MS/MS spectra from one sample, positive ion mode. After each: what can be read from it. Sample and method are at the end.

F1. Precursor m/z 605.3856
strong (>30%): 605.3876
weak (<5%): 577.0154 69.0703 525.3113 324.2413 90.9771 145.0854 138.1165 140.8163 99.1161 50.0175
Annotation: Unassigned. Observed at 2017 s.

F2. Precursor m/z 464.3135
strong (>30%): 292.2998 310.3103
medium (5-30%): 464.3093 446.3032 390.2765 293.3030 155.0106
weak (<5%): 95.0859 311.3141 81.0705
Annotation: Likely formula C23H46NO6P ([M+H]+, ion C23H47NO6P+). (p = 0.97). Observed at 1982 s.
Fragment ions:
- 81.0705: C6H9+
- 95.0859: C7H11+
- 155.0106: C3H8O5P+
- 292.2998: C20H38N+
- 310.3103: C20H40NO+
- 390.2765: C20H41NO4P+
- 446.3032: C23H45NO5P+
- 464.3093: C23H47NO6P+ (precursor)
Candidates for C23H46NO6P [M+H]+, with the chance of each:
- 0.13 CCCCCC=CCC=CCCCCCCCCNCCOP(=O)(O)OCC(O)CO (in silico)
- 0.87 not listed

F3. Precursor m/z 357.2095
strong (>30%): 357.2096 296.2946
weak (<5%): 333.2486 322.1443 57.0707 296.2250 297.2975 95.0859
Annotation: Unassigned. Observed at 1974 s.

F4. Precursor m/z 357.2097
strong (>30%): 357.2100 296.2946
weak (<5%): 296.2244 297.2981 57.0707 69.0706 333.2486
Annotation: Not annotated. Observed at 1996 s.

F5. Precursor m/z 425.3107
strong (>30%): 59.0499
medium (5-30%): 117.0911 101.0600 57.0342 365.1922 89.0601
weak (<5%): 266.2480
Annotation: Formula C21H44O8, ion [M+H]+. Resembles PPG (7) (CC(O)COC(C)COC(C)COC(C)COC(C)COC(C)COC(C)CO) but not peak for peak; possibly an isomer. Observed at 1993 s.
Fragment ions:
- 57.0342: C3H5O+
- 59.0499: C3H7O+
- 89.0601: C4H9O2+
- 117.0911: C6H13O2+

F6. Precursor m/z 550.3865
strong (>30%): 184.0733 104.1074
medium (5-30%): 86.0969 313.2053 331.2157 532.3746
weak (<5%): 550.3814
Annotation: lysophosphatidylcholine; LPC 20:1; C28H56NO7P; [M+H]+. Observed at 1975 s.
Fragment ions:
- 86.0969: C5H12N+
- 104.1074: C5H14NO+
- 184.0733: C5H15NO4P+

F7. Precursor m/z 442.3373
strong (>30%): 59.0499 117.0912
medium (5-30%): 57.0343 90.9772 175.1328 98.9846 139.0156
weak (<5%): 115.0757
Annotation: PPG (7), CC(O)COC(C)COC(C)COC(C)COC(C)COC(C)COC(C)CO or a close isomer (C21H44O8, [M+NH4]+). (p = 0.93). Observed at 1986 s.
Fragment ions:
- 57.0343: C3H5O+
- 59.0499: C3H7O+
- 115.0757: C6H11O2+
- 117.0912: C6H13O2+
- 175.1328: C9H19O3+
Candidates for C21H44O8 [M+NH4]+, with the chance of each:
- 0.34 PPG (7), CC(O)COC(C)COC(C)COC(C)COC(C)COC(C)COC(C)CO
- 0.06 CC(O)COCC(C)OCC(C)OCC(C)OCC(C)OCC(C)OCC(C)O
- 0.60 not listed

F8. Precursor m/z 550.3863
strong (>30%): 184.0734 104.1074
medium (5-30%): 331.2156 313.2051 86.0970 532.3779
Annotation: LPC 20:1, C28H56NO7P, [M+H]+; lysophosphatidylcholine by its class-specific fragments. Observed at 1964 s.
Fragment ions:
- 86.0970: C5H12N+
- 104.1074: C5H14NO+
- 184.0734: C5H15NO4P+
- 532.3779: C28H55NO6P+

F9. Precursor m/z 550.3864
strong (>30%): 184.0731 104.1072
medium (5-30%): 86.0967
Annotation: Fragments are those of a lysophosphatidylcholine. Mass fits LPC 20:1, C28H56NO7P, as [M+H]+. Observed at 2016 s.
Fragment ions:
- 86.0967: C5H12N+
- 104.1072: C5H14NO+
- 184.0731: C5H15NO4P+

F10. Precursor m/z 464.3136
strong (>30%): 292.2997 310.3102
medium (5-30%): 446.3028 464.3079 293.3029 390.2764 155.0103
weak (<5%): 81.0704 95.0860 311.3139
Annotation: Likely formula C23H46NO6P ([M+H]+, ion C23H47NO6P+). (p = 0.97). Observed at 2004 s.
Fragment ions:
- 81.0704: C6H9+
- 95.0860: C7H11+
- 155.0103: C3H8O5P+
- 292.2997: C20H38N+
- 310.3102: C20H40NO+
- 446.3028: C23H45NO5P+
Candidates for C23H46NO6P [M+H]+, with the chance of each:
- 0.13 CCCCCC=CCC=CCCCCCCCCNCCOP(=O)(O)OCC(O)CO (in silico)
- 0.87 not listed

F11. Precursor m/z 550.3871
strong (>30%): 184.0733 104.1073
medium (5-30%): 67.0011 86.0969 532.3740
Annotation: LPC 20:1, C28H56NO7P, [M+H]+; lysophosphatidylcholine by its class-specific fragments. Observed at 2004 s.
Fragment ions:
- 86.0969: C5H12N+
- 104.1073: C5H14NO+
- 184.0733: C5H15NO4P+

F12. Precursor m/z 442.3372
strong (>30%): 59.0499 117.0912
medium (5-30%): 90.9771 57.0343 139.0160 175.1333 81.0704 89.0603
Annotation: PPG (7), CC(O)COC(C)COC(C)COC(C)COC(C)COC(C)COC(C)CO or a close isomer (C21H44O8, [M+NH4]+). (p = 0.93). Observed at 1979 s.
Fragment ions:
- 57.0343: C3H5O+
- 59.0499: C3H7O+
- 81.0704: C6H9+
- 89.0603: C4H9O2+
- 117.0912: C6H13O2+
- 175.1333: C9H19O3+
Candidates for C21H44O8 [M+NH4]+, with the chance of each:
- 0.34 PPG (7), CC(O)COC(C)COC(C)COC(C)COC(C)COC(C)COC(C)CO
- 0.06 CC(O)COCC(C)OCC(C)OCC(C)OCC(C)OCC(C)OCC(C)O
- 0.60 not listed

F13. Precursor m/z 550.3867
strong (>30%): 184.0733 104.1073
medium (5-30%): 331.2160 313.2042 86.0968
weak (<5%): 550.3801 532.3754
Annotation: lysophosphatidylcholine; LPC 20:1; C28H56NO7P; [M+H]+. Observed at 1969 s.
Fragment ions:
- 86.0968: C5H12N+
- 104.1073: C5H14NO+
- 184.0733: C5H15NO4P+

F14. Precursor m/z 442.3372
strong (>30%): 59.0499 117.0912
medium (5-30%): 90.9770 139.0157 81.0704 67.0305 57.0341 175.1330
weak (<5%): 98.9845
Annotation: PPG (7), CC(O)COC(C)COC(C)COC(C)COC(C)COC(C)COC(C)CO or a close isomer (C21H44O8, [M+NH4]+). Likely class: Organooxygen compounds. (p = 0.92). Observed at 2013 s.
Fragment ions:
- 57.0341: C3H5O+
- 59.0499: C3H7O+
- 81.0704: C6H9+
- 117.0912: C6H13O2+
- 175.1330: C9H19O3+
Candidates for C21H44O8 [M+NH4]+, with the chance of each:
- 0.34 PPG (7), CC(O)COC(C)COC(C)COC(C)COC(C)COC(C)COC(C)CO
- 0.06 CC(O)COCC(C)OCC(C)OCC(C)OCC(C)OCC(C)OCC(C)O
- 0.60 not listed

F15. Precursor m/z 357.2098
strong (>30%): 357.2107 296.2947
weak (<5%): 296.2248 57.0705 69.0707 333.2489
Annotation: Unknown. Observed at 2007 s.

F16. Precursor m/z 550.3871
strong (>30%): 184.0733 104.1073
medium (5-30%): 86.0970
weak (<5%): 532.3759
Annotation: Level 3: LPC 20:1 | C28H56NO7P | [M+H]+. Observed at 2010 s.
Fragment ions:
- 86.0970: C5H12N+
- 104.1073: C5H14NO+
- 184.0733: C5H15NO4P+
- 532.3759: C28H55NO6P+

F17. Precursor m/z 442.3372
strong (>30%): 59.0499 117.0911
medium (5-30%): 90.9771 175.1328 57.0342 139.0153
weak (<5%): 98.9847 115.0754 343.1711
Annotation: PPG (7), CC(O)COC(C)COC(C)COC(C)COC(C)COC(C)COC(C)CO or a close isomer (C21H44O8, [M+NH4]+). (p = 0.93). Observed at 1972 s.
Fragment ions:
- 57.0342: C3H5O+
- 59.0499: C3H7O+
- 115.0754: C6H11O2+
- 117.0911: C6H13O2+
- 175.1328: C9H19O3+
Candidates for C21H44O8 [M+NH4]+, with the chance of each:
- 0.34 PPG (7), CC(O)COC(C)COC(C)COC(C)COC(C)COC(C)COC(C)CO
- 0.06 CC(O)COCC(C)OCC(C)OCC(C)OCC(C)OCC(C)OCC(C)O
- 0.60 not listed

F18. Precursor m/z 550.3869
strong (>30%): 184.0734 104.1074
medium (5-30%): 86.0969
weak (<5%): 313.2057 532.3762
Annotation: lysophosphatidylcholine; LPC 20:1; C28H56NO7P; [M+H]+. Observed at 1998 s.
Fragment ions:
- 86.0969: C5H12N+
- 104.1074: C5H14NO+
- 184.0734: C5H15NO4P+
- 532.3762: C28H55NO6P+

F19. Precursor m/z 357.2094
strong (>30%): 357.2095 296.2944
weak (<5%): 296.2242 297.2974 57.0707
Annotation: Unassigned. Observed at 2013 s.

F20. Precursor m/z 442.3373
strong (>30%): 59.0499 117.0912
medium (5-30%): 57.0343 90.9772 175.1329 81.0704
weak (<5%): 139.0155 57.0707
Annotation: PPG (7), CC(O)COC(C)COC(C)COC(C)COC(C)COC(C)COC(C)CO or a close isomer (C21H44O8, [M+NH4]+). (p = 0.93). Observed at 2003 s.
Fragment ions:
- 57.0343: C3H5O+
- 57.0707: C4H9+
- 59.0499: C3H7O+
- 81.0704: C6H9+
- 117.0912: C6H13O2+
- 175.1329: C9H19O3+
Candidates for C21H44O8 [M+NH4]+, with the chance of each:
- 0.34 PPG (7), CC(O)COC(C)COC(C)COC(C)COC(C)COC(C)COC(C)CO
- 0.06 CC(O)COCC(C)OCC(C)OCC(C)OCC(C)OCC(C)OCC(C)O
- 0.60 not listed

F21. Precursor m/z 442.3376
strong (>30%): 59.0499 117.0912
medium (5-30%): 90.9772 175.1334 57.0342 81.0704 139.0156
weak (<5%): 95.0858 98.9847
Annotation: PPG (7), CC(O)COC(C)COC(C)COC(C)COC(C)COC(C)COC(C)CO or a close isomer (C21H44O8, [M+NH4]+). (p = 0.92). Observed at 1964 s.
Fragment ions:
- 57.0342: C3H5O+
- 59.0499: C3H7O+
- 81.0704: C6H9+
- 95.0858: C7H11+
- 117.0912: C6H13O2+
- 175.1334: C9H19O3+
Candidates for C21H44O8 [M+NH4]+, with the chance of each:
- 0.34 PPG (7), CC(O)COC(C)COC(C)COC(C)COC(C)COC(C)COC(C)CO
- 0.06 CC(O)COCC(C)OCC(C)OCC(C)OCC(C)OCC(C)OCC(C)O
- 0.60 not listed

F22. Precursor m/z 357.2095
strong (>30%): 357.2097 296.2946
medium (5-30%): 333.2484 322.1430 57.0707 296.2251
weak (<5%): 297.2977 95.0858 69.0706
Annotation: No annotation. Observed at 1968 s.

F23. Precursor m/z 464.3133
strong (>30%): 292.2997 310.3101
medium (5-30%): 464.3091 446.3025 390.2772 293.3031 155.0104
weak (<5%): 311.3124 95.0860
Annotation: Likely formula C23H46NO6P ([M+H]+, ion C23H47NO6P+). Likely class: Glycerophospholipids. (p = 0.97). Observed at 1977 s.
Fragment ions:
- 95.0860: C7H11+
- 155.0104: C3H8O5P+
- 292.2997: C20H38N+
- 390.2772: C20H41NO4P+
Candidates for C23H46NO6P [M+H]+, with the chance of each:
- 0.13 CCCCCC=CCC=CCCCCCCCCNCCOP(=O)(O)OCC(O)CO (in silico)
- 0.87 not listed

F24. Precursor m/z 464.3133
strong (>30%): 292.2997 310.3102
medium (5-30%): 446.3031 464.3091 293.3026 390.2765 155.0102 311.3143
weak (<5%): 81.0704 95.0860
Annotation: Likely formula C23H46NO6P ([M+H]+, ion C23H47NO6P+). Likely class: Glycerophospholipids. (p = 0.97). Observed at 1971 s.
Fragment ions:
- 81.0704: C6H9+
- 95.0860: C7H11+
- 155.0102: C3H8O5P+
- 292.2997: C20H38N+
- 310.3102: C20H40NO+
- 390.2765: C20H41NO4P+
- 446.3031: C23H45NO5P+
Candidates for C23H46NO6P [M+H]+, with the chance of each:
- 0.13 CCCCCC=CCC=CCCCCCCCCNCCOP(=O)(O)OCC(O)CO (in silico)
- 0.87 not listed

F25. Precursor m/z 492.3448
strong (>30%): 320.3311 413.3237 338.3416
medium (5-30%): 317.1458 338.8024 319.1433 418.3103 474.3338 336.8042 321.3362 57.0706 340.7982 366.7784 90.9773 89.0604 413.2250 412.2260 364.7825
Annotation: The ion is C25H51NO6P+. Likely class: Glycerophospholipids. (p = 0.98). Observed at 1993 s.
Fragment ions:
- 57.0706: C4H9+
- 320.3311: C22H42N+
- 338.3416: C22H44NO+
- 418.3103: C22H45NO4P+

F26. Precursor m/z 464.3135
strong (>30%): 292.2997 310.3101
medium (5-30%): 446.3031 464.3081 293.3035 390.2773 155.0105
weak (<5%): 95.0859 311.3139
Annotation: Likely formula C23H46NO6P ([M+H]+, ion C23H47NO6P+). (p = 0.97). Observed at 1993 s.
Fragment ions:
- 95.0859: C7H11+
- 155.0105: C3H8O5P+
- 292.2997: C20H38N+
- 390.2773: C20H41NO4P+
- 446.3031: C23H45NO5P+
Candidates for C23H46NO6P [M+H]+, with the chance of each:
- 0.13 CCCCCC=CCC=CCCCCCCCCNCCOP(=O)(O)OCC(O)CO (in silico)
- 0.87 not listed

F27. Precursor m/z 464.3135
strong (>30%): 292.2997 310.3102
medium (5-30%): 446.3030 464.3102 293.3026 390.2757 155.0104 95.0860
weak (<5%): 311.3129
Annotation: Likely formula C23H46NO6P ([M+H]+, ion C23H47NO6P+). Likely class: Glycerophospholipids. (p = 0.97). Observed at 1966 s.
Fragment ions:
- 95.0860: C7H11+
- 155.0104: C3H8O5P+
- 292.2997: C20H38N+
- 310.3102: C20H40NO+
- 446.3030: C23H45NO5P+
- 464.3102: C23H47NO6P+ (precursor)
Candidates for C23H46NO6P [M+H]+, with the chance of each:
- 0.13 CCCCCC=CCC=CCCCCCCCCNCCOP(=O)(O)OCC(O)CO (in silico)
- 0.87 not listed

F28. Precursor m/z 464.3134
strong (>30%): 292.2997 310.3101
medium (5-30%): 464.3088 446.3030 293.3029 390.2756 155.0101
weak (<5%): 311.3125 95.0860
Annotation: Likely formula C23H46NO6P ([M+H]+, ion C23H47NO6P+). Likely class: Glycerophospholipids. (p = 0.97). Observed at 1988 s.
Fragment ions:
- 95.0860: C7H11+
- 155.0101: C3H8O5P+
- 292.2997: C20H38N+
- 446.3030: C23H45NO5P+
Candidates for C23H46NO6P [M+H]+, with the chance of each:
- 0.13 CCCCCC=CCC=CCCCCCCCCNCCOP(=O)(O)OCC(O)CO (in silico)
- 0.87 not listed

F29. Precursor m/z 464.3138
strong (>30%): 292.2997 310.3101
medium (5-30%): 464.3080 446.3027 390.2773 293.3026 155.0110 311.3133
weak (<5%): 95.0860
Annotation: Likely formula C23H46NO6P ([M+H]+, ion C23H47NO6P+). (p = 0.97). Observed at 2010 s.
Fragment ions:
- 95.0860: C7H11+
- 155.0110: C3H8O5P+
- 292.2997: C20H38N+
- 390.2773: C20H41NO4P+
- 446.3027: C23H45NO5P+
Candidates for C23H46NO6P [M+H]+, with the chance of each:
- 0.13 CCCCCC=CCC=CCCCCCCCCNCCOP(=O)(O)OCC(O)CO (in silico)
- 0.87 not listed

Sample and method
Sample origin: Bathymodiolus childressi
MS platform: Q Exactive
Preparation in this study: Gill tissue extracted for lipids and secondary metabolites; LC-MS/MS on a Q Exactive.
Sample metadata: material: gill tissue
Title: Bathymodiolus comp
